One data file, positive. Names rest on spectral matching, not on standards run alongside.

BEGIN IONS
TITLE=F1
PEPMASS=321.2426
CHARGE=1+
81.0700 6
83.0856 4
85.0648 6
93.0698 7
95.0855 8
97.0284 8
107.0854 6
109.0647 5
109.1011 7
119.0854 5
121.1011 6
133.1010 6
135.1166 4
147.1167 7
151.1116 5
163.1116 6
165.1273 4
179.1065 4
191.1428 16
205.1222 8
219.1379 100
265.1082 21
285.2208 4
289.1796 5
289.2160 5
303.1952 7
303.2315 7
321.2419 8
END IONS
Composition C20H33O3+; not identified further. (p = 1.00). RT 604 s.
Peaks:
  m/z 321.2419 precursor
  m/z 303.2315 C20H31O2+
  m/z 289.2160 C19H29O2+
  m/z 219.1379 C14H19O2+
  m/z 205.1222 C13H17O2+
  m/z 191.1428 C13H19O+
  m/z 179.1065 C11H15O2+
  m/z 165.1273 C11H17O+
  m/z 163.1116 C11H15O+
  m/z 151.1116 C10H15O+
  m/z 147.1167 C11H15+
  m/z 133.1010 C10H13+
  m/z 119.0854 C9H11+
  m/z 109.1011 C8H13+
  m/z 109.0647 C7H9O+
  m/z 107.0854 C8H11+
  m/z 97.0284 C5H5O2+
  m/z 95.0855 C7H11+
  m/z 93.0698 C7H9+
  m/z 85.0648 C5H9O+
  m/z 81.0700 C6H9+

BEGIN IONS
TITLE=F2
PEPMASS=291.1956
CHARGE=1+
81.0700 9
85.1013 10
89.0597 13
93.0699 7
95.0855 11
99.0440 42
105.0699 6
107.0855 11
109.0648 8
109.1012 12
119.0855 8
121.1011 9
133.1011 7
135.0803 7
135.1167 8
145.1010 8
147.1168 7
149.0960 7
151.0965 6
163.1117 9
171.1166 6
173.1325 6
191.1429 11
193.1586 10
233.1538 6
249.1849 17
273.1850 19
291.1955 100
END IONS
Composition C18H27O3+; not identified further. (p = 1.00). RT 610 s.
Peaks:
  m/z 291.1955 precursor
  m/z 273.1850 C18H25O2+
  m/z 249.1849 C16H25O2+
  m/z 233.1538 C15H21O2+
  m/z 193.1586 C13H21O+
  m/z 191.1429 C13H19O+
  m/z 173.1325 C13H17+
  m/z 171.1166 C13H15+
  m/z 163.1117 C11H15O+
  m/z 149.0960 C10H13O+
  m/z 147.1168 C11H15+
  m/z 145.1010 C11H13+
  m/z 135.1167 C10H15+
  m/z 135.0803 C9H11O+
  m/z 133.1011 C10H13+
  m/z 119.0855 C9H11+
  m/z 109.1012 C8H13+
  m/z 109.0648 C7H9O+
  m/z 107.0855 C8H11+
  m/z 105.0699 C8H9+
  m/z 99.0440 C5H7O2+
  m/z 95.0855 C7H11+
  m/z 93.0699 C7H9+
  m/z 85.1013 C6H13+
  m/z 81.0700 C6H9+

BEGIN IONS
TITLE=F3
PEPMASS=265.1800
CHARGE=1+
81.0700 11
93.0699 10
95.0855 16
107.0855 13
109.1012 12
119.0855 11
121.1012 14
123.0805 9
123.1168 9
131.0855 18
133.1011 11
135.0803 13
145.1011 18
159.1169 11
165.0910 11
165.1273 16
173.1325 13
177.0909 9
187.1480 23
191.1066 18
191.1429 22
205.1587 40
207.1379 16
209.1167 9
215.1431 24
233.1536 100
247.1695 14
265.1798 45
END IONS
Ion C16H25O3+, likely [M+H]+ of C16H24O3; structure open. (p = 0.87). RT 602 s.
Peaks:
  m/z 265.1798 precursor
  m/z 247.1695 C16H23O2+
  m/z 233.1536 C15H21O2+
  m/z 215.1431 C15H19O+
  m/z 209.1167 C12H17O3+
  m/z 207.1379 C13H19O2+
  m/z 205.1587 C14H21O+
  m/z 191.1429 C13H19O+
  m/z 191.1066 C12H15O2+
  m/z 187.1480 C14H19+
  m/z 177.0909 C11H13O2+
  m/z 173.1325 C13H17+
  m/z 165.1273 C11H17O+
  m/z 165.0910 C10H13O2+
  m/z 159.1169 C12H15+
  m/z 145.1011 C11H13+
  m/z 135.0803 C9H11O+
  m/z 133.1011 C10H13+
  m/z 131.0855 C10H11+
  m/z 123.1168 C9H15+
  m/z 123.0805 C8H11O+
  m/z 119.0855 C9H11+
  m/z 109.1012 C8H13+
  m/z 107.0855 C8H11+
  m/z 95.0855 C7H11+
  m/z 93.0699 C7H9+
  m/z 81.0700 C6H9+

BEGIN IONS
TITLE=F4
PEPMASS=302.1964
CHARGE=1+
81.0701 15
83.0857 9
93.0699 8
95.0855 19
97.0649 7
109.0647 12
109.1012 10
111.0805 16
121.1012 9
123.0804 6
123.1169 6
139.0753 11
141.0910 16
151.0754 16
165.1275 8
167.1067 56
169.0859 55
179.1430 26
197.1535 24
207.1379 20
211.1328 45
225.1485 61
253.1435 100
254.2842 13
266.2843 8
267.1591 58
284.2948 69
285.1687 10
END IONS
Ion C15H28NO5+, likely [M+NH4]+ of C15H24O5; structure open. (p = 0.96). RT 600 s.
Peaks:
  m/z 285.1687 C15H25O5+
  m/z 267.1591 C15H23O4+
  m/z 253.1435 C14H21O4+
  m/z 225.1485 C13H21O3+
  m/z 211.1328 C12H19O3+
  m/z 207.1379 C13H19O2+
  m/z 197.1535 C12H21O2+
  m/z 179.1430 C12H19O+
  m/z 169.0859 C9H13O3+
  m/z 167.1067 C10H15O2+
  m/z 165.1275 C11H17O+
  m/z 151.0754 C9H11O2+
  m/z 141.0910 C8H13O2+
  m/z 139.0753 C8H11O2+
  m/z 123.1169 C9H15+
  m/z 123.0804 C8H11O+
  m/z 111.0805 C7H11O+
  m/z 109.1012 C8H13+
  m/z 109.0647 C7H9O+
  m/z 97.0649 C6H9O+
  m/z 95.0855 C7H11+
  m/z 93.0699 C7H9+
  m/z 83.0857 C6H11+
  m/z 81.0701 C6H9+

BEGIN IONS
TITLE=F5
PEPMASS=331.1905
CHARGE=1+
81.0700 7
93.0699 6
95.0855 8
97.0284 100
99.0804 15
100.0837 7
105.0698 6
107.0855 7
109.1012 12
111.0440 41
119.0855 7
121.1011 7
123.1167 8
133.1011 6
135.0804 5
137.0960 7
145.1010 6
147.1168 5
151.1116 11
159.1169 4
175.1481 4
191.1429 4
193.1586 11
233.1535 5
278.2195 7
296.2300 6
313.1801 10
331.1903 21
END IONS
Composition C20H27O4+; not identified further. (p = 1.00). RT 604 s.
Peaks:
  m/z 331.1903 precursor
  m/z 313.1801 C20H25O3+
  m/z 233.1535 C15H21O2+
  m/z 193.1586 C13H21O+
  m/z 191.1429 C13H19O+
  m/z 175.1481 C13H19+
  m/z 159.1169 C12H15+
  m/z 151.1116 C10H15O+
  m/z 147.1168 C11H15+
  m/z 145.1010 C11H13+
  m/z 137.0960 C9H13O+
  m/z 135.0804 C9H11O+
  m/z 133.1011 C10H13+
  m/z 123.1167 C9H15+
  m/z 119.0855 C9H11+
  m/z 111.0440 C6H7O2+
  m/z 109.1012 C8H13+
  m/z 107.0855 C8H11+
  m/z 105.0698 C8H9+
  m/z 99.0804 C6H11O+
  m/z 97.0284 C5H5O2+
  m/z 95.0855 C7H11+
  m/z 93.0699 C7H9+
  m/z 81.0700 C6H9+

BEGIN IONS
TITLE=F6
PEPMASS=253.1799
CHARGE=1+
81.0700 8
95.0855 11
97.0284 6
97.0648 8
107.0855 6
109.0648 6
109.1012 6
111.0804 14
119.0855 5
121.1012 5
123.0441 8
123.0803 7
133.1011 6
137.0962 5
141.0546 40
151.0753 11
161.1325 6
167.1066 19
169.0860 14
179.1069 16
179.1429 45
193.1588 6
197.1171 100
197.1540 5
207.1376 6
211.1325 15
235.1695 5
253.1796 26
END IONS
Ion C15H25O3+, likely [M+H]+ of C15H24O3; structure open. (p = 0.94). RT 597 s.
Peaks:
  m/z 253.1796 precursor
  m/z 235.1695 C15H23O2+
  m/z 211.1325 C12H19O3+
  m/z 207.1376 C13H19O2+
  m/z 197.1540 C12H21O2+
  m/z 197.1171 C11H17O3+
  m/z 193.1588 C13H21O+
  m/z 179.1429 C12H19O+
  m/z 179.1069 C11H15O2+
  m/z 169.0860 C9H13O3+
  m/z 167.1066 C10H15O2+
  m/z 161.1325 C12H17+
  m/z 151.0753 C9H11O2+
  m/z 141.0546 C7H9O3+
  m/z 137.0962 C9H13O+
  m/z 133.1011 C10H13+
  m/z 123.0803 C8H11O+
  m/z 123.0441 C7H7O2+
  m/z 119.0855 C9H11+
  m/z 111.0804 C7H11O+
  m/z 109.1012 C8H13+
  m/z 109.0648 C7H9O+
  m/z 107.0855 C8H11+
  m/z 97.0648 C6H9O+
  m/z 97.0284 C5H5O2+
  m/z 95.0855 C7H11+
  m/z 81.0700 C6H9+

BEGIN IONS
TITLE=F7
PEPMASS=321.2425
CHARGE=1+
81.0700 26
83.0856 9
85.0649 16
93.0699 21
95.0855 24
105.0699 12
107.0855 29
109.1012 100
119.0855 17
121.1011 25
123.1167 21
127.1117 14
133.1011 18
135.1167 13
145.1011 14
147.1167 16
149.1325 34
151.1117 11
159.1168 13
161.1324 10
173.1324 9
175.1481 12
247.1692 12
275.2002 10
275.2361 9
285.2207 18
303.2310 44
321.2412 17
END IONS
Ion C20H33O3+, likely [M+H]+ of C20H32O3; structure open. (p = 0.83). RT 615 s.
Peaks:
  m/z 321.2412 precursor
  m/z 303.2310 C20H31O2+
  m/z 285.2207 C20H29O+
  m/z 275.2361 C19H31O+
  m/z 275.2002 C18H27O2+
  m/z 247.1692 C16H23O2+
  m/z 175.1481 C13H19+
  m/z 173.1324 C13H17+
  m/z 161.1324 C12H17+
  m/z 159.1168 C12H15+
  m/z 151.1117 C10H15O+
  m/z 149.1325 C11H17+
  m/z 147.1167 C11H15+
  m/z 145.1011 C11H13+
  m/z 135.1167 C10H15+
  m/z 133.1011 C10H13+
  m/z 127.1117 C8H15O+
  m/z 123.1167 C9H15+
  m/z 119.0855 C9H11+
  m/z 109.1012 C8H13+
  m/z 107.0855 C8H11+
  m/z 105.0699 C8H9+
  m/z 95.0855 C7H11+
  m/z 93.0699 C7H9+
  m/z 85.0649 C5H9O+
  m/z 83.0856 C6H11+
  m/z 81.0700 C6H9+

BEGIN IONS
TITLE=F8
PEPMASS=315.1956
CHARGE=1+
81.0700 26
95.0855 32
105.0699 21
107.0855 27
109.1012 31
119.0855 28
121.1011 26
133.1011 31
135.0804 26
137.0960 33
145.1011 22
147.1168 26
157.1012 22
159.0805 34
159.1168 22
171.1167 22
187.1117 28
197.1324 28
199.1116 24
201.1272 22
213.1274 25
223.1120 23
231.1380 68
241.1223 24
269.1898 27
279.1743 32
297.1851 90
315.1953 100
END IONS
Level 3: C20H26O3 | [M+H]+ | 4-Oxoretinoic acid or isomer | CC(C=CC1=C(C)C(=O)CCC1(C)C)=CC=CC(C)=CC(=O)O. RT 611 s.
Peaks:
  m/z 315.1953 precursor
  m/z 297.1851 C20H25O2+
  m/z 279.1743 C20H23O+
  m/z 269.1898 C19H25O+
  m/z 241.1223 C16H17O2+
  m/z 213.1274 C15H17O+
  m/z 201.1272 C14H17O+
  m/z 199.1116 C14H15O+
  m/z 197.1324 C15H17+
  m/z 171.1167 C13H15+
  m/z 159.0805 C11H11O+
  m/z 147.1168 C11H15+
  m/z 137.0960 C9H13O+
  m/z 135.0804 C9H11O+
  m/z 133.1011 C10H13+
  m/z 119.0855 C9H11+
  m/z 109.1012 C8H13+
  m/z 107.0855 C8H11+
  m/z 105.0699 C8H9+
  m/z 95.0855 C7H11+
  m/z 81.0700 C6H9+

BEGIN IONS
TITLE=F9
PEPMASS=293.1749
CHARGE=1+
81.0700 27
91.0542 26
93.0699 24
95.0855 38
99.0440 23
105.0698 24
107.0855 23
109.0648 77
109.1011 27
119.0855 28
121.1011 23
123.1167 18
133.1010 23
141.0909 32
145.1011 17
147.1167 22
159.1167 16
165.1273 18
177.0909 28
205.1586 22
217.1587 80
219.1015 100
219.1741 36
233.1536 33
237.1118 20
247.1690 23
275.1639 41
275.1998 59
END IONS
Composition C17H25O4+; not identified further. (p = 0.98). RT 610 s.
Peaks:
  m/z 275.1639 C17H23O3+
  m/z 247.1690 C16H23O2+
  m/z 237.1118 C13H17O4+
  m/z 233.1536 C15H21O2+
  m/z 219.1741 C15H23O+
  m/z 219.1015 C13H15O3+
  m/z 217.1587 C15H21O+
  m/z 205.1586 C14H21O+
  m/z 177.0909 C11H13O2+
  m/z 165.1273 C11H17O+
  m/z 159.1167 C12H15+
  m/z 147.1167 C11H15+
  m/z 145.1011 C11H13+
  m/z 141.0909 C8H13O2+
  m/z 133.1010 C10H13+
  m/z 123.1167 C9H15+
  m/z 119.0855 C9H11+
  m/z 109.1011 C8H13+
  m/z 109.0648 C7H9O+
  m/z 107.0855 C8H11+
  m/z 105.0698 C8H9+
  m/z 99.0440 C5H7O2+
  m/z 95.0855 C7H11+
  m/z 93.0699 C7H9+
  m/z 91.0542 C7H7+
  m/z 81.0700 C6H9+

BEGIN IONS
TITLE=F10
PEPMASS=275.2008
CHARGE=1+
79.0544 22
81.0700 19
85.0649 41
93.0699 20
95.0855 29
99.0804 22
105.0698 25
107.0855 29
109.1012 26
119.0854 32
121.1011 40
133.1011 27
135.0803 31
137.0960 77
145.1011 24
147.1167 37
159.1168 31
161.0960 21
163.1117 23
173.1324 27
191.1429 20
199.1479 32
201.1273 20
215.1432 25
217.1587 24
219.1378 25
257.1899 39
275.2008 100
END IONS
Composition C18H27O2+; not identified further. (p = 1.00). RT 613 s.
Peaks:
  m/z 275.2008 precursor
  m/z 257.1899 C18H25O+
  m/z 219.1378 C14H19O2+
  m/z 217.1587 C15H21O+
  m/z 215.1432 C15H19O+
  m/z 201.1273 C14H17O+
  m/z 199.1479 C15H19+
  m/z 191.1429 C13H19O+
  m/z 173.1324 C13H17+
  m/z 163.1117 C11H15O+
  m/z 161.0960 C11H13O+
  m/z 159.1168 C12H15+
  m/z 147.1167 C11H15+
  m/z 145.1011 C11H13+
  m/z 137.0960 C9H13O+
  m/z 135.0803 C9H11O+
  m/z 133.1011 C10H13+
  m/z 119.0854 C9H11+
  m/z 109.1012 C8H13+
  m/z 107.0855 C8H11+
  m/z 105.0698 C8H9+
  m/z 99.0804 C6H11O+
  m/z 95.0855 C7H11+
  m/z 93.0699 C7H9+
  m/z 85.0649 C5H9O+
  m/z 81.0700 C6H9+
  m/z 79.0544 C6H7+

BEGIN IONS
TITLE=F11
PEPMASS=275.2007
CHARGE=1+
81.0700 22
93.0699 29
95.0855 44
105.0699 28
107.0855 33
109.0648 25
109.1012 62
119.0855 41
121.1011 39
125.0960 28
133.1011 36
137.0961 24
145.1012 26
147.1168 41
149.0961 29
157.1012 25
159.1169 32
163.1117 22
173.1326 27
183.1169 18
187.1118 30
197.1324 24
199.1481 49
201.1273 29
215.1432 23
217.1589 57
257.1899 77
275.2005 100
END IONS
Composition C18H27O2+; not identified further. (p = 1.00). RT 601 s.
Peaks:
  m/z 275.2005 precursor
  m/z 257.1899 C18H25O+
  m/z 217.1589 C15H21O+
  m/z 215.1432 C15H19O+
  m/z 201.1273 C14H17O+
  m/z 199.1481 C15H19+
  m/z 197.1324 C15H17+
  m/z 187.1118 C13H15O+
  m/z 173.1326 C13H17+
  m/z 163.1117 C11H15O+
  m/z 159.1169 C12H15+
  m/z 157.1012 C12H13+
  m/z 149.0961 C10H13O+
  m/z 147.1168 C11H15+
  m/z 145.1012 C11H13+
  m/z 137.0961 C9H13O+
  m/z 133.1011 C10H13+
  m/z 125.0960 C8H13O+
  m/z 119.0855 C9H11+
  m/z 109.1012 C8H13+
  m/z 109.0648 C7H9O+
  m/z 107.0855 C8H11+
  m/z 105.0699 C8H9+
  m/z 95.0855 C7H11+
  m/z 93.0699 C7H9+
  m/z 81.0700 C6H9+

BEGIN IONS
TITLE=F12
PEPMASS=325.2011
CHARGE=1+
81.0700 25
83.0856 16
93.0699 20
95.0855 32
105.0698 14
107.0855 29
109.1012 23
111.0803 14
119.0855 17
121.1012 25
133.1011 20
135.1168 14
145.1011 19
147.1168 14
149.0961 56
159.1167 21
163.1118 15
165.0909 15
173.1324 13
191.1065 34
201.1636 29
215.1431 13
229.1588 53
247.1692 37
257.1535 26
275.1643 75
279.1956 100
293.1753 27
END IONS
Composition C18H29O5+; not identified further. (p = 1.00). RT 602 s.
Peaks:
  m/z 293.1753 C17H25O4+
  m/z 279.1956 C17H27O3+
  m/z 275.1643 C17H23O3+
  m/z 257.1535 C17H21O2+
  m/z 247.1692 C16H23O2+
  m/z 229.1588 C16H21O+
  m/z 215.1431 C15H19O+
  m/z 201.1636 C15H21+
  m/z 191.1065 C12H15O2+
  m/z 173.1324 C13H17+
  m/z 165.0909 C10H13O2+
  m/z 163.1118 C11H15O+
  m/z 159.1167 C12H15+
  m/z 149.0961 C10H13O+
  m/z 147.1168 C11H15+
  m/z 145.1011 C11H13+
  m/z 135.1168 C10H15+
  m/z 133.1011 C10H13+
  m/z 119.0855 C9H11+
  m/z 111.0803 C7H11O+
  m/z 109.1012 C8H13+
  m/z 107.0855 C8H11+
  m/z 105.0698 C8H9+
  m/z 95.0855 C7H11+
  m/z 93.0699 C7H9+
  m/z 83.0856 C6H11+
  m/z 81.0700 C6H9+

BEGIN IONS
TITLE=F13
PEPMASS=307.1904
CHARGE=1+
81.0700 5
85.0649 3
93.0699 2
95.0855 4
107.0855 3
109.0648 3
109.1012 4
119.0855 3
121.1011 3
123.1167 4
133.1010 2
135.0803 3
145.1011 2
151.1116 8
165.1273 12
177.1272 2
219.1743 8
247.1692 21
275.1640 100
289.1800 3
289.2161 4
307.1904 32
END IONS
Composition C18H27O4+; not identified further. (p = 0.99). RT 606 s.
Peaks:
  m/z 307.1904 precursor
  m/z 275.1640 C17H23O3+
  m/z 247.1692 C16H23O2+
  m/z 219.1743 C15H23O+
  m/z 165.1273 C11H17O+
  m/z 151.1116 C10H15O+
  m/z 123.1167 C9H15+
  m/z 109.1012 C8H13+
  m/z 95.0855 C7H11+
  m/z 81.0700 C6H9+

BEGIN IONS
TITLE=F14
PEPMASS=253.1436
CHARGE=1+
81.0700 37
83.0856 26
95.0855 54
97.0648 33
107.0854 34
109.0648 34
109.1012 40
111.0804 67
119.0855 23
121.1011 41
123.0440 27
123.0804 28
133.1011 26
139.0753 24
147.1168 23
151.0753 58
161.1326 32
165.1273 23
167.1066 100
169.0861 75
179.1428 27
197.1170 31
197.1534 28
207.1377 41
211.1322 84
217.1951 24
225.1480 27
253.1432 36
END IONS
Composition C14H21O4+; not identified further. (p = 1.00). RT 599 s.
Peaks:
  m/z 253.1432 precursor
  m/z 225.1480 C13H21O3+
  m/z 211.1322 C12H19O3+
  m/z 207.1377 C13H19O2+
  m/z 197.1534 C12H21O2+
  m/z 197.1170 C11H17O3+
  m/z 179.1428 C12H19O+
  m/z 169.0861 C9H13O3+
  m/z 167.1066 C10H15O2+
  m/z 165.1273 C11H17O+
  m/z 161.1326 C12H17+
  m/z 151.0753 C9H11O2+
  m/z 147.1168 C11H15+
  m/z 139.0753 C8H11O2+
  m/z 133.1011 C10H13+
  m/z 123.0804 C8H11O+
  m/z 123.0440 C7H7O2+
  m/z 119.0855 C9H11+
  m/z 111.0804 C7H11O+
  m/z 109.1012 C8H13+
  m/z 109.0648 C7H9O+
  m/z 107.0854 C8H11+
  m/z 97.0648 C6H9O+
  m/z 95.0855 C7H11+
  m/z 83.0856 C6H11+
  m/z 81.0700 C6H9+

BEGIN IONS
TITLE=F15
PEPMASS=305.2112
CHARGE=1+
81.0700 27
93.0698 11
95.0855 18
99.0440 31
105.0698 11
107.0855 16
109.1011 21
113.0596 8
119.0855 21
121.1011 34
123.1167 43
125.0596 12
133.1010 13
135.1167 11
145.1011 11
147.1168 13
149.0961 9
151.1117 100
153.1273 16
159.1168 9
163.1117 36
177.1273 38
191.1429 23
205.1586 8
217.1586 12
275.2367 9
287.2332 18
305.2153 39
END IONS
Composition C19H29O3+; not identified further. (p = 1.00). RT 614 s.
Peaks:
  m/z 217.1586 C15H21O+
  m/z 205.1586 C14H21O+
  m/z 191.1429 C13H19O+
  m/z 177.1273 C12H17O+
  m/z 163.1117 C11H15O+
  m/z 159.1168 C12H15+
  m/z 153.1273 C10H17O+
  m/z 151.1117 C10H15O+
  m/z 149.0961 C10H13O+
  m/z 147.1168 C11H15+
  m/z 145.1011 C11H13+
  m/z 135.1167 C10H15+
  m/z 133.1010 C10H13+
  m/z 125.0596 C7H9O2+
  m/z 123.1167 C9H15+
  m/z 119.0855 C9H11+
  m/z 113.0596 C6H9O2+
  m/z 109.1011 C8H13+
  m/z 107.0855 C8H11+
  m/z 105.0698 C8H9+
  m/z 99.0440 C5H7O2+
  m/z 95.0855 C7H11+
  m/z 93.0698 C7H9+
  m/z 81.0700 C6H9+

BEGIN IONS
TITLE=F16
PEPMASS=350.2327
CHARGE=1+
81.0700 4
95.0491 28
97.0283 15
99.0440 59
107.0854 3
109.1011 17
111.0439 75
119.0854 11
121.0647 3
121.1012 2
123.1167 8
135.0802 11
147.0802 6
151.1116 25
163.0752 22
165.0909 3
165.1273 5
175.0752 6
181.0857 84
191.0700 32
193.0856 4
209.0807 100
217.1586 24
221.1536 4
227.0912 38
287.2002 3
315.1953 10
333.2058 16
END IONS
Ion C20H32NO4+, likely [M+NH4]+ of C20H28O4; structure open. (p = 0.99). RT 605 s.
Peaks:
  m/z 333.2058 C20H29O4+
  m/z 315.1953 C20H27O3+
  m/z 217.1586 C15H21O+
  m/z 209.0807 C11H13O4+
  m/z 193.0856 C11H13O3+
  m/z 191.0700 C11H11O3+
  m/z 181.0857 C10H13O3+
  m/z 175.0752 C11H11O2+
  m/z 165.1273 C11H17O+
  m/z 163.0752 C10H11O2+
  m/z 151.1116 C10H15O+
  m/z 147.0802 C10H11O+
  m/z 135.0802 C9H11O+
  m/z 123.1167 C9H15+
  m/z 119.0854 C9H11+
  m/z 111.0439 C6H7O2+
  m/z 109.1011 C8H13+
  m/z 99.0440 C5H7O2+
  m/z 97.0283 C5H5O2+
  m/z 95.0491 C6H7O+

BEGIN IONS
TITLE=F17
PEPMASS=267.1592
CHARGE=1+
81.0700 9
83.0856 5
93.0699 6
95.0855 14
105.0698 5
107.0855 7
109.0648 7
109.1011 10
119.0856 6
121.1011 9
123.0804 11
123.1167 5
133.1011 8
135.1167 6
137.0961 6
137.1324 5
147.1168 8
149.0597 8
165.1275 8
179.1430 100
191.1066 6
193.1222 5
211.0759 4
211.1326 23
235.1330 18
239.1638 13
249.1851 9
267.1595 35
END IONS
Composition C15H23O4+; not identified further. (p = 1.00). RT 599 s.
Peaks:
  m/z 267.1595 precursor
  m/z 239.1638 C14H23O3+
  m/z 235.1330 C14H19O3+
  m/z 211.1326 C12H19O3+
  m/z 193.1222 C12H17O2+
  m/z 191.1066 C12H15O2+
  m/z 179.1430 C12H19O+
  m/z 165.1275 C11H17O+
  m/z 149.0597 C9H9O2+
  m/z 147.1168 C11H15+
  m/z 137.1324 C10H17+
  m/z 137.0961 C9H13O+
  m/z 135.1167 C10H15+
  m/z 133.1011 C10H13+
  m/z 123.1167 C9H15+
  m/z 123.0804 C8H11O+
  m/z 119.0856 C9H11+
  m/z 109.1011 C8H13+
  m/z 109.0648 C7H9O+
  m/z 107.0855 C8H11+
  m/z 105.0698 C8H9+
  m/z 95.0855 C7H11+
  m/z 93.0699 C7H9+
  m/z 83.0856 C6H11+
  m/z 81.0700 C6H9+

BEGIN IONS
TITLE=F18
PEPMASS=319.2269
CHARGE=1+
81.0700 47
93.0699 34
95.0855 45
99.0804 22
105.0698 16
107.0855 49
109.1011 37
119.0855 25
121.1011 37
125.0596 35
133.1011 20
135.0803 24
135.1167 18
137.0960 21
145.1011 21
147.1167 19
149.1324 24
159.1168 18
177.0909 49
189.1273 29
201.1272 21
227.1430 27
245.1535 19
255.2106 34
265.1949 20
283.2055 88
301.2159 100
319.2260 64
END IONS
Composition C20H31O3+; not identified further. (p = 1.00). RT 609 s.
Peaks:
  m/z 319.2260 precursor
  m/z 301.2159 C20H29O2+
  m/z 283.2055 C20H27O+
  m/z 265.1949 C20H25+
  m/z 255.2106 C19H27+
  m/z 245.1535 C16H21O2+
  m/z 201.1272 C14H17O+
  m/z 189.1273 C13H17O+
  m/z 177.0909 C11H13O2+
  m/z 159.1168 C12H15+
  m/z 149.1324 C11H17+
  m/z 147.1167 C11H15+
  m/z 145.1011 C11H13+
  m/z 137.0960 C9H13O+
  m/z 135.1167 C10H15+
  m/z 135.0803 C9H11O+
  m/z 133.1011 C10H13+
  m/z 125.0596 C7H9O2+
  m/z 119.0855 C9H11+
  m/z 109.1011 C8H13+
  m/z 107.0855 C8H11+
  m/z 105.0698 C8H9+
  m/z 99.0804 C6H11O+
  m/z 95.0855 C7H11+
  m/z 93.0699 C7H9+
  m/z 81.0700 C6H9+

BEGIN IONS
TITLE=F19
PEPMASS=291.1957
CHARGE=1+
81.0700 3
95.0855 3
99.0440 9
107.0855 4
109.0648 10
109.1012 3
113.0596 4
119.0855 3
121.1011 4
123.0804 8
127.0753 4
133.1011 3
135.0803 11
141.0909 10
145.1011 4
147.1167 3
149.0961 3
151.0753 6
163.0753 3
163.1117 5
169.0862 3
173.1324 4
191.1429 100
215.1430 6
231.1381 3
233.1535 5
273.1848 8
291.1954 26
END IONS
Composition C18H27O3+; not identified further. (p = 1.00). RT 599 s.
Peaks:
  m/z 291.1954 precursor
  m/z 273.1848 C18H25O2+
  m/z 233.1535 C15H21O2+
  m/z 215.1430 C15H19O+
  m/z 191.1429 C13H19O+
  m/z 163.1117 C11H15O+
  m/z 151.0753 C9H11O2+
  m/z 145.1011 C11H13+
  m/z 141.0909 C8H13O2+
  m/z 135.0803 C9H11O+
  m/z 127.0753 C7H11O2+
  m/z 123.0804 C8H11O+
  m/z 109.0648 C7H9O+
  m/z 107.0855 C8H11+
  m/z 99.0440 C5H7O2+

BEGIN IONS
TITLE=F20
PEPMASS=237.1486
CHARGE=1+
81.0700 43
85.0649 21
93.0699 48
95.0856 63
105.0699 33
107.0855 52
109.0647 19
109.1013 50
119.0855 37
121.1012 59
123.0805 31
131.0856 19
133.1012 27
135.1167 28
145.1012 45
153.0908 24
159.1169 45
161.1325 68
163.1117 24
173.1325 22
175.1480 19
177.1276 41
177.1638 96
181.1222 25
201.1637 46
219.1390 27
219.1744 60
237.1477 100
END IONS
Composition C14H21O3+; not identified further. (p = 1.00). RT 600 s.
Peaks:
  m/z 237.1477 precursor
  m/z 181.1222 C11H17O2+
  m/z 177.1276 C12H17O+
  m/z 175.1480 C13H19+
  m/z 173.1325 C13H17+
  m/z 163.1117 C11H15O+
  m/z 161.1325 C12H17+
  m/z 159.1169 C12H15+
  m/z 153.0908 C9H13O2+
  m/z 145.1012 C11H13+
  m/z 135.1167 C10H15+
  m/z 133.1012 C10H13+
  m/z 131.0856 C10H11+
  m/z 123.0805 C8H11O+
  m/z 119.0855 C9H11+
  m/z 109.1013 C8H13+
  m/z 109.0647 C7H9O+
  m/z 107.0855 C8H11+
  m/z 105.0699 C8H9+
  m/z 95.0856 C7H11+
  m/z 93.0699 C7H9+
  m/z 85.0649 C5H9O+
  m/z 81.0700 C6H9+

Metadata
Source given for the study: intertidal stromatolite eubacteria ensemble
Instrument: Q Exactive
Preparation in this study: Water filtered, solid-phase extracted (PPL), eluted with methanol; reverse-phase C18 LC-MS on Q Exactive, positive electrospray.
Setting: stromatolite barrage pool
Extract: methanol (100%)
Site: S10
Method: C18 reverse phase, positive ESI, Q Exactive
Material: pool water (dissolved organic matter)
Title: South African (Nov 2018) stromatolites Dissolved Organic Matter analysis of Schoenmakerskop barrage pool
